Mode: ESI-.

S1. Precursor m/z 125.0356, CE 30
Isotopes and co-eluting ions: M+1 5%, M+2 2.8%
m_z 42.000; i 1000; ann CNO- (loss of C4H5NO) / m_z 81.956; i 24
Interpretation: Composition C5H5N2O2-; not identified further. It comes off at 73 s.
Chance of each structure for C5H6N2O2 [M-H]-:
Thymine, Cc1cnc(O)nc1O 21%
none of these 79%

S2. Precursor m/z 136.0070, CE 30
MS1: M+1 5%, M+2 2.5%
m_z 61.995; i 10 / m_z 79.959; i 1000 / m_z 80.966; i 345; ann HO3S- (loss of C3H5N) / m_z 100.932; i 26 / m_z 109.944; i 120
Interpretation: C3H6NO3S-; most likely C3H7NO3S as [M-H]-. No structure assigned. It comes off at 75 s.
Chance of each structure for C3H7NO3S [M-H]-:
3-iminopropane-1-sulfonic acid, N=CCCS(=O)(=O)O 21%
1-aminocyclopropane-1-sulfonic acid, NC1(S(=O)(=O)O)CC1 14%
1-aminoprop-2-ene-1-sulfonic acid, C=CC(N)S(=O)(=O)O 5%
none of these 60%

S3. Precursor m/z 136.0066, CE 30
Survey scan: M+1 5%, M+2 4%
m_z 79.958; i 1000 / m_z 80.966; i 629; ann HO3S- (loss of C3H5N) / m_z 109.944; i 83
Interpretation: C3H6NO3S-; most likely C3H7NO3S as [M-H]-. No structure assigned. It comes off at 76 s.
Chance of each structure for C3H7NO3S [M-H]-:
3-iminopropane-1-sulfonic acid, N=CCCS(=O)(=O)O 21%
1-aminocyclopropane-1-sulfonic acid, NC1(S(=O)(=O)O)CC1 14%
1-aminoprop-2-ene-1-sulfonic acid, C=CC(N)S(=O)(=O)O 5%
none of these 60%

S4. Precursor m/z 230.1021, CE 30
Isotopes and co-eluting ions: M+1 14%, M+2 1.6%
m_z 42.000; i 56; ann CNO- / m_z 43.021; i 114 / m_z 45.035; i 289; ann C2H5O- / m_z 54.040; i 58 / m_z 59.015; i 49; ann C2H3O2- / m_z 66.037; i 19 / m_z 68.015; i 39 / m_z 71.012; i 53 / m_z 82.031; i 251; ann C4H4NO- / m_z 82.067; i 1000; ann C5H8N- / m_z 83.011; i 43 / m_z 84.082; i 65; ann C5H10N- / m_z 85.036; i 73 / m_z 97.030; i 23 / m_z 113.059; i 76; ann C6H9O2-
Interpretation: C10H16NO5-; most likely C10H17NO5 as [M-H]-. No structure assigned. Likely class: Carboxylic acids and derivatives. It comes off at 77 s.
Chance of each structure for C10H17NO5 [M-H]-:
CCOC(=O)C(=O)NC(CC(C)C)C(=O)O (in silico) 19%
none of these 81%

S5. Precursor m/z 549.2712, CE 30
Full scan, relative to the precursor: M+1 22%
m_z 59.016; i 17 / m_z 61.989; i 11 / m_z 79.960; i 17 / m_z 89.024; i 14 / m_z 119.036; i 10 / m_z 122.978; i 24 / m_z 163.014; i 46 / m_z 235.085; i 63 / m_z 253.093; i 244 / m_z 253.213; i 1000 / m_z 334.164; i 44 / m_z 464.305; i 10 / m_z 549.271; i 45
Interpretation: No confident match or formula. It comes off at 88 s.

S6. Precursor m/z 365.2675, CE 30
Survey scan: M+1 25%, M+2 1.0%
m_z 59.018; i 12 / m_z 93.035; i 15 / m_z 123.078; i 13 / m_z 129.058; i 13 / m_z 137.059; i 14 / m_z 150.025; i 14 / m_z 163.076; i 15 / m_z 277.181; i 33 / m_z 303.264; i 10 / m_z 346.165; i 37 / m_z 347.258; i 1000; ann C22H35O3- (loss of H2O) / m_z 365.266; i 162; ann precursor
Interpretation: C22H37O4-; most likely C22H38O4 as [M-H]-. No structure assigned. It comes off at 90 s.

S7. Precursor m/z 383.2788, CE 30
m_z 99.080; i 12 / m_z 138.053; i 26 / m_z 138.061; i 17 / m_z 153.996; i 10 / m_z 258.064; i 16 / m_z 303.264; i 21 / m_z 347.257; i 1000; ann C22H35O3- (loss of 2 H2O) / m_z 347.326; i 11 / m_z 365.269; i 103; ann C22H37O4- (loss of H2O)
Interpretation: C22H39O5-; most likely C22H40O5 as [M-H]-. No structure assigned. It comes off at 90 s.
Chance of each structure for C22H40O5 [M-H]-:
CCCCC(C)(O)CC=CC1C(O)CC(=O)C1CCCCCCC(O)CO 7%
CCCCC(C)CC(O)CCC1C(O)CC(=O)C1CCCCCCC(=O)O (in silico) 4%
none of these 89%

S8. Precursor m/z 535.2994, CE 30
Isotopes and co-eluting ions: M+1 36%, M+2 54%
m_z 152.012; i 46 / m_z 152.995; i 87; ann C3H6O5P- / m_z 163.021; i 29 / m_z 227.024; i 34 / m_z 227.036; i 11 / m_z 245.046; i 47; ann C13H9O5- / m_z 248.060; i 59 / m_z 281.247; i 137; ann C18H33O2- / m_z 307.265; i 1000; ann C20H35O2- / m_z 448.281; i 16
Interpretation: Lipid: LPG 20:2 (C26H49O9P, [M-H]-). It comes off at 91 s.

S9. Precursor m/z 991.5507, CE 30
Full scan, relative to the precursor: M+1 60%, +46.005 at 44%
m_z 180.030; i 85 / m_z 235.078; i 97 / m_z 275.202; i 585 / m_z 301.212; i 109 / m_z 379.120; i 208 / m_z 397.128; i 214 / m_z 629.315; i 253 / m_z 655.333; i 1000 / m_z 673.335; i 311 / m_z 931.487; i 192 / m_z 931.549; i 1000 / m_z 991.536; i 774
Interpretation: Not annotated. It comes off at 93 s.

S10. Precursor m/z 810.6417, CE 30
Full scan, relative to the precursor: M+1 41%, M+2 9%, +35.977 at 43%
m_z 119.034; i 8; ann C4H7O4- / m_z 179.058; i 23; ann C6H11O6- / m_z 630.574; i 52 / m_z 630.607; i 10; ann C38H80NO5- / m_z 648.570; i 15 / m_z 648.582; i 17; ann C37H78NO7- / m_z 648.614; i 6; ann C45H78NO- / m_z 808.066; i 17 / m_z 810.644; i 1000; ann precursor
Interpretation: [M-H]- of HexCer 41:2;O3, C47H89NO9. It comes off at 97 s.

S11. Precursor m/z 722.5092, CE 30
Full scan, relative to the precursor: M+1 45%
m_z 205.200; i 5 / m_z 259.240; i 8 / m_z 303.232; i 375; ann C20H31O2- / m_z 418.276; i 6 / m_z 436.279; i 30; ann C21H43NO6P- / m_z 436.295; i 8 / m_z 722.513; i 1000; ann precursor
Interpretation: C41H73NO7P-; most likely C41H74NO7P as [M-H]-. No structure assigned. Likely class: Glycerophospholipids. It comes off at 98 s.

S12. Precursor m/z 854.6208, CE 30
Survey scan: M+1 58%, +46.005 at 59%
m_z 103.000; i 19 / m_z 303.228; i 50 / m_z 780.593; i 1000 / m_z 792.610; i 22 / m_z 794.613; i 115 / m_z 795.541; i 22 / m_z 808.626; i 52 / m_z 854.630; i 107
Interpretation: C48H89NO9P-; most likely C46H86NO7P as [M+CH3COO]-. No structure assigned. Likely class: Glycerophospholipids. It comes off at 98 s.

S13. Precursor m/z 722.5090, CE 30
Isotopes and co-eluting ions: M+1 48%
m_z 259.237; i 8 / m_z 303.231; i 414; ann C20H31O2- / m_z 418.268; i 11 / m_z 436.286; i 44; ann C21H43NO6P- / m_z 722.512; i 1000; ann precursor
Interpretation: C41H73NO7P-; most likely C41H74NO7P as [M-H]-. No structure assigned. It comes off at 99 s.

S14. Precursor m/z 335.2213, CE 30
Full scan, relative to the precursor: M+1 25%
m_z 57.035; i 133; ann C3H5O- / m_z 61.988; i 124 / m_z 69.036; i 81; ann C4H5O- / m_z 83.049; i 125; ann C5H7O- / m_z 93.030; i 151 / m_z 95.050; i 76; ann C6H7O- / m_z 109.063; i 113 / m_z 111.081; i 320; ann C7H11O- / m_z 123.082; i 87; ann C8H11O- / m_z 125.061; i 99; ann C7H9O2- / m_z 127.076; i 1000; ann C7H11O2- / m_z 139.112; i 173; ann C9H15O- / m_z 155.069; i 85 / m_z 171.101; i 77; ann C9H15O3- / m_z 179.140; i 433 / m_z 190.138; i 81 / m_z 205.159; i 84; ann C14H21O- / m_z 219.175; i 87; ann C15H23O- / m_z 227.176; i 177 / m_z 255.211; i 298; ann C19H27- (loss of CH4O4) / m_z 273.217; i 275 / m_z 317.210; i 384; ann C20H29O3- (loss of H2O)
Interpretation: Composition C20H31O4-; not identified further. Likely class: Fatty Acyls. It comes off at 101 s.

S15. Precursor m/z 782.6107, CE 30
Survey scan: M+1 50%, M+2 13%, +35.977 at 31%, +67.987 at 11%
m_z 179.056; i 9; ann C6H11O6- / m_z 592.367; i 9 / m_z 602.547; i 44; ann C39H72NO3- / m_z 620.557; i 29; ann C39H74NO4- / m_z 764.534; i 7 / m_z 782.616; i 1000; ann precursor
Interpretation: C45H84NO9-; most likely C45H85NO9 as [M-H]-. No structure assigned. Likely class: Sphingolipids. It comes off at 101 s.

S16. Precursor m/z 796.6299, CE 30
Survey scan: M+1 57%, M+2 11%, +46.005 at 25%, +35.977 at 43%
m_z 89.023; i 13; ann C3H5O3- / m_z 179.048; i 7; ann C13H7O- / m_z 598.557; i 6; ann C40H72NO2- / m_z 616.562; i 48; ann C40H74NO3- / m_z 634.575; i 7; ann C40H76NO4- / m_z 634.606; i 13 / m_z 755.545; i 9 / m_z 796.626; i 1000; ann precursor
Interpretation: [M-H]- of HexCer 40:2;O3, C46H87NO9. It comes off at 102 s.

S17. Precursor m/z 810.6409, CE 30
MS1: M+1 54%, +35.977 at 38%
m_z 630.577; i 37; ann C41H76NO3- / m_z 648.589; i 13; ann C41H78NO4- / m_z 808.054; i 9 / m_z 810.647; i 1000; ann precursor
Interpretation: C47H88NO9-; most likely C47H89NO9 as [M-H]-. No structure assigned. Likely class: Sphingolipids. It comes off at 103 s.

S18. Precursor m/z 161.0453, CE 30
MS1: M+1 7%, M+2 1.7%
m_z 41.004; i 746; ann C2HO- / m_z 43.019; i 254; ann C2H3O- / m_z 44.999; i 87; ann CHO2- / m_z 57.035; i 930; ann C3H5O- / m_z 59.014; i 913; ann C2H3O2- / m_z 61.989; i 68 / m_z 69.034; i 179; ann C4H5O- (loss of C2H4O4) / m_z 71.014; i 1000; ann C3H3O2- (loss of C3H6O3) / m_z 97.031; i 85 / m_z 161.043; i 109
Interpretation: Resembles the [M-H]- spectrum of 2,3,4,5-tetrahydroxy-6-oxohexanoic acid (O=CC(O)C(O)C(O)C(O)C(=O)O, m/z 193.0354); the precursor differs by -O2. Ion C6H9O5-, neutral C6H10O5. The link is tentative. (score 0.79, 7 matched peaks). It comes off at 105 s.

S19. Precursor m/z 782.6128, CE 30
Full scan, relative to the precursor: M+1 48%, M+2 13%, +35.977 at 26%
m_z 89.024; i 8; ann C3H5O3- / m_z 179.057; i 12; ann C6H11O6- / m_z 303.236; i 9; ann C20H31O2- / m_z 593.335; i 6 / m_z 602.544; i 46 / m_z 620.554; i 17 / m_z 620.584; i 10; ann C43H74NO- / m_z 722.517; i 31 / m_z 782.617; i 1000; ann precursor
Interpretation: [M-H]- of HexCer 39:2;O3, C45H85NO9. It comes off at 105 s.

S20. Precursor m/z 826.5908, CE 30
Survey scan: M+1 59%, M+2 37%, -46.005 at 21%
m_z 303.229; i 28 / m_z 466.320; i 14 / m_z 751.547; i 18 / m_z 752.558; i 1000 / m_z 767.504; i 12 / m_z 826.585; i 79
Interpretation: Composition C46H85NO9P-; not identified further. Likely class: Glycerophospholipids. It comes off at 106 s.

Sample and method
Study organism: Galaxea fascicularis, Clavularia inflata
Instrument: ABI Sciex 6600 TripleTOF
Preparation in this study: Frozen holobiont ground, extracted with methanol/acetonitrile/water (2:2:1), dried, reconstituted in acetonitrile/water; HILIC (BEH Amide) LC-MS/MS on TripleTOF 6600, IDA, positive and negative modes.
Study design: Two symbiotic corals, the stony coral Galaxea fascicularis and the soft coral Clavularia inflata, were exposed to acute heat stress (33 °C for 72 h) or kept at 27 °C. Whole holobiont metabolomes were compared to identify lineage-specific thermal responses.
Time: 72 h
Method: HILIC, negative mode
Material: whole coral holobiont
Treatment: control (27 °C)
Data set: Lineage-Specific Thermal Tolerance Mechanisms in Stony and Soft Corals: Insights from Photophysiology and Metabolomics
